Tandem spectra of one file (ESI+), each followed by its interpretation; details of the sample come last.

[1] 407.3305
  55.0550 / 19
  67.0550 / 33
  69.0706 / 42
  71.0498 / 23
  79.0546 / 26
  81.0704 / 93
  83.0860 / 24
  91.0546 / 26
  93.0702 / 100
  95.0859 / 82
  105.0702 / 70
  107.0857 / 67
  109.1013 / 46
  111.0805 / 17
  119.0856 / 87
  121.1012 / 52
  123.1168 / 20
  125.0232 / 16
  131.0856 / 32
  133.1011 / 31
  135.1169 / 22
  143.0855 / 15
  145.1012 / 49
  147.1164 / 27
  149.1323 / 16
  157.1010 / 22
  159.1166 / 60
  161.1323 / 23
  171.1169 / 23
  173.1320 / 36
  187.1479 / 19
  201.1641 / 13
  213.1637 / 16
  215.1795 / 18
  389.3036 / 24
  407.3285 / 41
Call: Composition C29H43O+; not identified further. Estimated probability 0.99. CE 27.5.
Peak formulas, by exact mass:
- 55.0550 C4H7+
- 67.0550 C5H7+
- 69.0706 C5H9+
- 71.0498 C4H7O+
- 79.0546 C6H7+
- 81.0704 C6H9+
- 83.0860 C6H11+
- 91.0546 C7H7+
- 93.0702 C7H9+
- 95.0859 C7H11+
- 105.0702 C8H9+
- 107.0857 C8H11+
- 109.1013 C8H13+
- 111.0805 C7H11O+
- 119.0856 C9H11+
- 121.1012 C9H13+
- 123.1168 C9H15+
- 131.0856 C10H11+
- 133.1011 C10H13+
- 135.1169 C10H15+
- 143.0855 C11H11+
- 145.1012 C11H13+
- 147.1164 C11H15+
- 149.1323 C11H17+
- 157.1010 C12H13+
- 159.1166 C12H15+
- 161.1323 C12H17+
- 171.1169 C13H15+
- 173.1320 C13H17+
- 187.1479 C14H19+
- 201.1641 C15H21+
- 213.1637 C16H21+ loss of C13H22O
- 215.1795 C16H23+ loss of C13H20O
- 407.3285 C29H43O+ (precursor)

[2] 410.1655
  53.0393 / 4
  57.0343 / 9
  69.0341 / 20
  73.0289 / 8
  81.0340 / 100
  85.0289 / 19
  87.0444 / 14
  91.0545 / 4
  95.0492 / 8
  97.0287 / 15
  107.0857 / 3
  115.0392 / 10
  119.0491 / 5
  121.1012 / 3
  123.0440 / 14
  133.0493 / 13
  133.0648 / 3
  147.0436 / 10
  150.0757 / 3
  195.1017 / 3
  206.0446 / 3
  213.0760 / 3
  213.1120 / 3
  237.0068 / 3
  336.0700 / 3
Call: Likely formula C16H24O11 ([M+NH4]+, ion C16H28NO11+). Class: Organooxygen compounds. Estimated probability 0.98. CE 27.5.
Peak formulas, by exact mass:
- 53.0393 C4H5+
- 57.0343 C3H5O+
- 69.0341 C4H5O+
- 73.0289 C3H5O2+
- 81.0340 C5H5O+
- 85.0289 C4H5O2+
- 87.0444 C4H7O2+
- 95.0492 C6H7O+
- 97.0287 C5H5O2+
- 115.0392 C5H7O3+
- 119.0491 C8H7O+
- 123.0440 C7H7O2+
- 133.0493 C5H9O4+
- 147.0436 C9H7O2+
Possible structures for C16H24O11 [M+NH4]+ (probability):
- OCC1(O)COC(OCC2OC(OCc3ccco3)C(O)C(O)C2O)C1O (in silico): 6%
- OC1COC(OCC2OC(OCc3ccco3)C(O)C(O)C2O)C(O)C1O (in silico): 3%
- OC1COC(OCC2OC(OCc3ccoc3)C(O)C(O)C2O)C(O)C1O (in silico): 3%
- none of these: 88%

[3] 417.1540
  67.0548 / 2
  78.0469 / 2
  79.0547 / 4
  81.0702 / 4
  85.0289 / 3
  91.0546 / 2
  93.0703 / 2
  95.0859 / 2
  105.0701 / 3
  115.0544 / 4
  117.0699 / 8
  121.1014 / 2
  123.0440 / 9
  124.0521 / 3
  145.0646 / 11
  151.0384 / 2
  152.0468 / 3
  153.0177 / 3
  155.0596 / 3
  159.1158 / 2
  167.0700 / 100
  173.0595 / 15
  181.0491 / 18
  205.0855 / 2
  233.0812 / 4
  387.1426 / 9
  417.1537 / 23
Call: Composition C22H25O8+; not identified further. Estimated probability 0.99. CE 27.5.
Peak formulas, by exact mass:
- 117.0699 C9H9+
- 123.0440 C7H7O2+
- 145.0646 C10H9O+
- 167.0700 C9H11O3+
- 173.0595 C11H9O2+
- 181.0491 C9H9O4+
- 387.1426 C21H23O7+ loss of CH2O
- 417.1537 C22H25O8+ (precursor)
Possible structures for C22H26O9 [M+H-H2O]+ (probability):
- Ciwujiatone, COc1cc(C(=O)C2COC(c3cc(OC)c(O)c(OC)c3)C2CO)cc(OC)c1O: 34%
- none of these: 66%

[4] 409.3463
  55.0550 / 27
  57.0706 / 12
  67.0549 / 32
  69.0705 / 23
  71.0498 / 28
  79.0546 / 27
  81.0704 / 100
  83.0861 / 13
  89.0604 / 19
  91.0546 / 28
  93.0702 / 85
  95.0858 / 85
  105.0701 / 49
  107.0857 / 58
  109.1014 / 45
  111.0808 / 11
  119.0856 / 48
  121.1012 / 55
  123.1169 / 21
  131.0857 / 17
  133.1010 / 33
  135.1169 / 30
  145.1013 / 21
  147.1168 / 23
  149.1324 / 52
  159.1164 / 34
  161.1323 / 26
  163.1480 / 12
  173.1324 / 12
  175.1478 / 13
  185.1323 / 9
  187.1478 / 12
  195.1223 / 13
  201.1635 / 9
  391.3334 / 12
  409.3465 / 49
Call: Composition C29H45O+; not identified further. Estimated probability 1.00. CE 27.5.
Peak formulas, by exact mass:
- 55.0550 C4H7+
- 57.0706 C4H9+
- 67.0549 C5H7+
- 69.0705 C5H9+
- 71.0498 C4H7O+
- 79.0546 C6H7+
- 81.0704 C6H9+
- 83.0861 C6H11+
- 91.0546 C7H7+
- 93.0702 C7H9+
- 95.0858 C7H11+
- 105.0701 C8H9+
- 107.0857 C8H11+
- 109.1014 C8H13+
- 111.0808 C7H11O+
- 119.0856 C9H11+
- 121.1012 C9H13+
- 123.1169 C9H15+
- 131.0857 C10H11+
- 133.1010 C10H13+
- 135.1169 C10H15+
- 145.1013 C11H13+
- 147.1168 C11H15+
- 149.1324 C11H17+
- 159.1164 C12H15+
- 161.1323 C12H17+
- 163.1480 C12H19+
- 173.1324 C13H17+
- 175.1478 C13H19+
- 185.1323 C14H17+
- 187.1478 C14H19+
- 201.1635 C15H21+
- 409.3465 C29H45O+ (precursor)

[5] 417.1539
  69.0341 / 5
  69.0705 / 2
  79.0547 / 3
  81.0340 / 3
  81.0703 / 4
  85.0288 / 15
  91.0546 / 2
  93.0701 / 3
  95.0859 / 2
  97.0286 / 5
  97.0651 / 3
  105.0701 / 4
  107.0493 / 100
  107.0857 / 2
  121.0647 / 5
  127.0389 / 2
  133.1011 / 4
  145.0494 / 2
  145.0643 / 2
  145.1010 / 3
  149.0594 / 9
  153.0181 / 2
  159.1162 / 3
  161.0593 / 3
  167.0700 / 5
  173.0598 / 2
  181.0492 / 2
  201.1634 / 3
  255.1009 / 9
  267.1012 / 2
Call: Likely formula C22H24O8 ([M+H]+, ion C22H25O8+). Estimated probability 0.80. CE 27.5.
Peak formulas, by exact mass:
- 69.0341 C4H5O+
- 85.0288 C4H5O2+
- 97.0286 C5H5O2+
- 105.0701 C8H9+
- 107.0493 C7H7O+
- 121.0647 C8H9O+
- 133.1011 C10H13+
- 149.0594 C9H9O2+
- 167.0700 C9H11O3+
- 255.1009 C16H15O3+ loss of C6H10O5

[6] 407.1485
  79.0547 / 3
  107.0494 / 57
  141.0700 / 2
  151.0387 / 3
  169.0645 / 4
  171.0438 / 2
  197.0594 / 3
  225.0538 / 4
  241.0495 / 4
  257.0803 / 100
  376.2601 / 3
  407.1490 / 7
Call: Composition C24H23O6+; not identified further. Estimated probability 0.93. CE 27.5.
Peak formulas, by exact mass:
- 107.0494 C7H7O+
- 257.0803 C15H13O4+ loss of C9H10O2
- 407.1490 C24H23O6+ (precursor)

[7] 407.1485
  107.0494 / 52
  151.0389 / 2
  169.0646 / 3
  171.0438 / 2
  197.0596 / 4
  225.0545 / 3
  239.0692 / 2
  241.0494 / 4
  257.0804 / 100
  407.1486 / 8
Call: Composition C24H23O6+; not identified further. Estimated probability 0.93. CE 27.5.
Peak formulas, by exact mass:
- 107.0494 C7H7O+
- 241.0494 C14H9O4+ loss of C10H14O2
- 257.0804 C15H13O4+ loss of C9H10O2
- 407.1486 C24H23O6+ (precursor)

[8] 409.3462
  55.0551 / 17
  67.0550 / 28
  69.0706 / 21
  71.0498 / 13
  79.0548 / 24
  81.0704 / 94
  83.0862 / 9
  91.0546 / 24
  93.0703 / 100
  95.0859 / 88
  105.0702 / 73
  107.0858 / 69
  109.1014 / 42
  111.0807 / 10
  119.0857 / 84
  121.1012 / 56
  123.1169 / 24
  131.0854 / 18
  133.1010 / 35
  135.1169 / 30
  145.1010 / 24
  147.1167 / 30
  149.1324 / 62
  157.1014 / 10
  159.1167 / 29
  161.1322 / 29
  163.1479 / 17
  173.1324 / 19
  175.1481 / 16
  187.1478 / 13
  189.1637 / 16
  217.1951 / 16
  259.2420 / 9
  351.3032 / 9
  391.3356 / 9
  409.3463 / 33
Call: Composition C29H45O+; not identified further. Estimated probability 0.99. CE 27.5.
Peak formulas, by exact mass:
- 55.0551 C4H7+
- 67.0550 C5H7+
- 69.0706 C5H9+
- 71.0498 C4H7O+
- 79.0548 C6H7+
- 81.0704 C6H9+
- 83.0862 C6H11+
- 91.0546 C7H7+
- 93.0703 C7H9+
- 95.0859 C7H11+
- 105.0702 C8H9+
- 107.0858 C8H11+
- 109.1014 C8H13+
- 111.0807 C7H11O+
- 119.0857 C9H11+
- 121.1012 C9H13+
- 123.1169 C9H15+
- 131.0854 C10H11+
- 133.1010 C10H13+
- 135.1169 C10H15+
- 145.1010 C11H13+
- 147.1167 C11H15+
- 149.1324 C11H17+
- 157.1014 C12H13+
- 159.1167 C12H15+
- 161.1322 C12H17+
- 163.1479 C12H19+
- 173.1324 C13H17+
- 175.1481 C13H19+
- 187.1478 C14H19+
- 189.1637 C14H21+
- 217.1951 C16H25+ loss of C13H20O
- 259.2420 C19H31+ loss of C10H14O
- 391.3356 C29H43+ loss of H2O
- 409.3463 C29H45O+ (precursor)

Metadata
Organism listed for the study: Cercis glabra
Acquired on: Q Exactive
Dataset: Reference metabolome of Cercis glabra, several tissues, redundant spectra removed
